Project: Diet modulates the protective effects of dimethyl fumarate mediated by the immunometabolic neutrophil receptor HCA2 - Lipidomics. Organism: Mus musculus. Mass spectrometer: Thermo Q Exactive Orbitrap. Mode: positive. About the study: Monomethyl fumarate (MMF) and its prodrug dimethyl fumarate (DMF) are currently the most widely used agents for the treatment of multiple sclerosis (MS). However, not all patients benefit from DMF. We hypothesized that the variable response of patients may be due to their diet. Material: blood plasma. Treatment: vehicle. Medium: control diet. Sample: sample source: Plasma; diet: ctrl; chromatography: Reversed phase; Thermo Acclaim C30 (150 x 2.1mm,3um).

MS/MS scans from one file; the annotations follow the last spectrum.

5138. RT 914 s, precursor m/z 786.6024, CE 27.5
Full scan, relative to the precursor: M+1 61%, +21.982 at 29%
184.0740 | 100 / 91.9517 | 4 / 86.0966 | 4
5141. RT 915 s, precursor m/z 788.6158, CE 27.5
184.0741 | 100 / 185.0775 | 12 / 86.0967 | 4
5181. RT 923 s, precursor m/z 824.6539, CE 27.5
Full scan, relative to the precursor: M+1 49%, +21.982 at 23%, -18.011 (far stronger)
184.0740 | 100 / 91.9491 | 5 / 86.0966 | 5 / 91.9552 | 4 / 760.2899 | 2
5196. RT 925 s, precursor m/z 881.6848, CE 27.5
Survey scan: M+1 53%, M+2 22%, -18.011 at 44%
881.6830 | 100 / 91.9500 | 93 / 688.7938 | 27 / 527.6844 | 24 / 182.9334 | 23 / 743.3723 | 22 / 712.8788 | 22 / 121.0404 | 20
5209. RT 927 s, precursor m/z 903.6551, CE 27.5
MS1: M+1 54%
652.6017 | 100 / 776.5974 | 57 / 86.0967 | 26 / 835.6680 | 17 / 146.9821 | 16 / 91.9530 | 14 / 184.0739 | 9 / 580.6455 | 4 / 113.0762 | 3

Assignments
5138 (786.6024): [M+H]+ of PC 36:2, C44H84NO8P (rule-based lipid annotation). Only the total of carbons and double bonds is known.
Peaks:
m/z 184.0740 C5H15NO4P+
5141 (788.6158): C44H87NO8P+; most likely C44H86NO8P as [M+H]+. No structure assigned. Likely class: Glycerophospholipids. Confidence 0.99.
Peaks:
m/z 184.0741 C5H15NO4P+
5181 (824.6539): [M+H]+ of PC O-40:4, C48H90NO7P (rule-based lipid annotation).
Peaks:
m/z 184.0740 C5H15NO4P+
m/z 86.0966 C5H12N+
5196 (881.6848): Not annotated.
5209 (903.6551): No confident match or formula.
